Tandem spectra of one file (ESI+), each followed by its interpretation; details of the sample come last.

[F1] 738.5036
[184.0728:29] [C5H15NO4P+] [311.2571:10] [C19H35O3+] [597.4879:100] [C39H65O4+] [623.5053:2] [703.5721:16]
-> Ion formula C41H73NO8P+; adduct and structure open. Likely class: Glycerophospholipids. (p = 0.99). Elutes at 5.8 min.

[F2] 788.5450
[184.0737:5] [C5H15NO4P+] [361.2747:2] [C23H37O3+] [599.5045:2] [603.5372:10] [C39H71O4+] [605.5129:1] [647.5020:48] [C36H72O7P+] [728.5215:1] [729.5100:1] [730.5416:2] [C40H77NO8P+ (loss of C2H2O2)] [776.5807:1] [782.5731:1] [788.5401:100] [precursor]
-> C42H79NO10P+; most likely C42H78NO10P as [M+H]+. No structure assigned. Likely class: Glycerophospholipids. (p = 0.94). Elutes at 5.9 min.

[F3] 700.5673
[252.2684:3] [C17H34N+] [264.2702:41] [C18H34N+] [282.2817:5] [502.4980:10] [C34H64NO+] [504.5137:4] [520.5077:44] [C34H66NO2+] [538.5217:7] [682.5603:100] [C40H76NO7+ (loss of H2O)] [700.5714:33] [precursor]
-> Level 3: C40H77NO8 | [M+H]+ | HexCer 18:1;O2/16:0 or isomer. Elutes at 6.1 min.

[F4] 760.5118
[86.0977:3] [124.9998:7] [C2H6O4P+] [184.0726:100] [C5H15NO4P+] [185.0755:54] [186.0773:30] [497.3430:2] [758.1478:9]
-> [M+H]+ of PS 34:2, C40H74NO10P. (p = 0.94). Elutes at 6.2 min.

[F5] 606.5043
[89.0594:4] [133.0827:5] [133.1007:3] [163.1501:2] [177.1634:2] [239.1386:3] [239.1532:15] [C13H21NO3+•] [243.2104:11] [C18H27+] [261.2217:17] [C18H29O+] [309.2413:35] [C19H33O3+] [311.2584:100] [C19H35O3+] [317.2441:9] [335.2598:48] [C21H35O3+] [337.2759:28] [C21H37O3+] [571.4741:52] [C37H63O4+ (loss of H2O + NH3)] [589.4870:43] [C37H65O5+ (loss of NH3)]
-> C37H68NO5+; most likely C37H64O5 as [M+NH4]+. No structure assigned. (p = 0.98). Elutes at 6.7 min.

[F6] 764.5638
[184.0734:5] [C5H15NO4P+] [185.0770:1] [186.0789:1] [253.2522:1] [361.2700:2] [378.2760:5] [C19H41NO4P+] [387.2891:13] [C25H39O3+] [404.2910:1] [510.2911:1] [579.5332:32] [C37H71O4+] [603.5354:2] [C39H71O4+] [623.5349:11] [705.4961:1] [720.5803:2] [746.5454:1] [764.5584:100] [precursor]
-> C44H79NO7P+; most likely C44H78NO7P as [M+H]+. No structure assigned. Likely class: Glycerophospholipids. (p = 0.97). Elutes at 6.9 min.

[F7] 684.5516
[121.1045:2] [175.1473:3] [187.1450:2] [269.2248:7] [287.2380:3] [C20H31O+] [295.2507:3] [311.2577:6] [C19H35O3+] [313.2514:4] [C22H33O+] [337.2761:17] [C21H37O3+] [363.2883:12] [C23H39O3+] [387.2876:17] [C25H39O3+] [389.3099:4] [549.4859:2] [C35H65O4+] [624.3286:10] [649.4990:4] [649.5262:22] [667.5312:37] [C43H71O5+ (loss of NH3)] [684.5538:100] [precursor]
-> Tentative composition C43H74NO5+. Elutes at 7.3 min.

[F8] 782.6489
[184.0733:26] [C9H12O4+•] [262.2510:22] [264.2693:3] [280.2632:3] [572.5766:2] [584.5769:11] [C40H74NO+] [586.5886:2] [599.4969:5] [602.5834:47] [620.6016:7] [C40H78NO3+] [641.5797:4] [723.4924:8] [723.5483:3] [764.6373:100] [C46H86NO7+ (loss of H2O)]
-> C46H88NO8+; most likely C46H87NO8 as [M+H]+. No structure assigned. (p = 0.99). Elutes at 7.4 min.

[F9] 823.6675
[640.5981:11] [764.5904:23] [C43H84NNaO6P+ (loss of C3H9N)] [821.0282:1] [823.6620:100] [precursor]
-> [M+Na]+ of SM 41:1;O2, C46H93N2O6P. (p = 0.95). Elutes at 7.9 min.

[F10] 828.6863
[184.0735:12] [C9H12O4+•] [264.2681:6] [C18H34N+] [618.6204:3] [C41H80NO2+] [630.6182:17] [C42H80NO2+] [632.6378:2] [648.6288:22] [C42H82NO3+] [666.6401:2] [810.6824:56] [C48H92NO8+ (loss of H2O)] [828.6874:100] [precursor]
-> [M+H]+ of HexCer 42:1;O3, C48H93NO9; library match, given at the level the spectrum supports. Only the total of carbons and double bonds is known. Elutes at 8.2 min.

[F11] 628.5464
[100.1137:1] [183.1758:1] [211.2061:1] [238.1529:1] [239.2374:1] [313.2726:2] [C19H37O3+] [327.2539:2] [C19H35O4+] [355.2850:35] [C21H39O4+] [383.3156:24] [C23H43O4+] [411.3470:20] [C25H47O4+] [439.3799:7] [C27H51O4+] [467.4105:12] [C29H55O4+] [495.4396:8] [C31H59O4+] [523.4740:16] [C33H63O4+] [551.4985:4] [593.5504:8] [628.5498:100] [precursor]
-> Tentative composition C37H74NO6+. Elutes at 8.3 min.

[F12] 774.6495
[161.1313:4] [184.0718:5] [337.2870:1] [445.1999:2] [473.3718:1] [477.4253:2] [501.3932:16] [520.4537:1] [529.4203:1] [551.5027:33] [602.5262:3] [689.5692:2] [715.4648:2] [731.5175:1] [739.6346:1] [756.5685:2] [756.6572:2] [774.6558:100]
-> Not annotated. Elutes at 9.6 min.

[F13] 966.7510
[311.2373:1] [C22H31O+] [385.2719:1] [429.3702:2] [430.3794:2] [C29H50O2+•] [621.4864:17] [C41H65O4+] [645.4673:1] [645.4901:1] [C43H65O4+] [647.5006:2] [C43H67O4+] [695.4977:2] [848.6946:1] [897.6631:1] [897.7001:2] [C59H93O6+ (loss of C4H7N)] [906.6213:1] [931.7851:1] [949.6852:1] [949.7251:3] [C63H97O6+ (loss of NH3)] [949.7719:2] [966.7524:100] [precursor]
-> C63H100NO6+; most likely C63H96O6 as [M+NH4]+. No structure assigned. (p = 0.93). Elutes at 9.7 min.

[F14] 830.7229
[531.4389:4] [C34H59O4+] [533.4543:9] [C34H61O4+] [535.4697:17] [C34H63O4+] [537.4857:2] [C34H65O4+] [545.4548:3] [C35H61O4+] [549.4854:4] [C35H65O4+] [550.5536:2] [C36H72NO2+] [557.4554:3] [C36H61O4+] [559.4691:9] [561.4856:3] [C36H65O4+] [571.4676:8] [573.4856:13] [C37H65O4+] [575.5023:3] [C37H67O4+] [585.4869:4] [C38H65O4+] [587.5034:2] [C38H67O4+] [601.5132:7] [813.6876:8] [830.7209:100] [precursor]
-> Ion formula C52H96NO6+; adduct and structure open. (p = 0.99). Elutes at 9.8 min.

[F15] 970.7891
[203.1783:1] [269.2260:1] [C20H29+] [287.2357:1] [293.2259:1] [311.2355:1] [C22H31O+] [313.2598:1] [337.2733:1] [C21H37O3+] [339.2887:2] [C21H39O3+] [623.5011:8] [C41H67O4+] [625.5163:19] [C41H69O4+] [647.5013:1] [C43H67O4+] [649.5168:13] [C43H69O4+] [651.5339:1] [C43H71O4+] [671.4998:2] [673.5160:1] [C45H69O4+] [697.5138:3] [953.7529:7] [970.7810:100] [precursor]
-> Ion formula C63H104NO6+; adduct and structure open. (p = 0.99). Elutes at 10.0 min.

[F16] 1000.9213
[575.5023:1] [C37H67O4+] [577.5065:1] [601.5163:11] [C39H69O4+] [603.5357:2] [C39H71O4+] [604.5367:1] [615.5284:1] [673.6070:1] [677.6255:1] [699.6204:1] [701.6401:14] [703.6597:12] [C46H87O4+] [727.6542:2] [729.6641:1] [965.8726:1] [983.9047:3] [C64H119O6+ (loss of NH3)] [1000.9206:100] [precursor]
-> [M+NH4]+ of TG 61:3, C64H118O6 (rule-based lipid annotation). Sum composition; the individual chains are not resolved. Elutes at 11.5 min.

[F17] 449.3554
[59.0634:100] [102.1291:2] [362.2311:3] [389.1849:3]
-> Not annotated. Elutes at 17.6 min.

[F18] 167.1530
[65.0401:1] [67.0581:13] [83.0608:12] [C4H7N2+ (loss of C6H12)] [84.0820:10] [93.0537:2] [108.0809:73] [C7H10N+ (loss of C3H9N)] [110.1015:11] [125.0673:10] [125.0884:8] [125.1074:57] [C7H13N2+ (loss of C3H6)] [152.1327:4] [167.1536:100] [precursor]
-> Ion formula C10H19N2+; adduct and structure open. (p = 0.91). Elutes at 17.9 min.

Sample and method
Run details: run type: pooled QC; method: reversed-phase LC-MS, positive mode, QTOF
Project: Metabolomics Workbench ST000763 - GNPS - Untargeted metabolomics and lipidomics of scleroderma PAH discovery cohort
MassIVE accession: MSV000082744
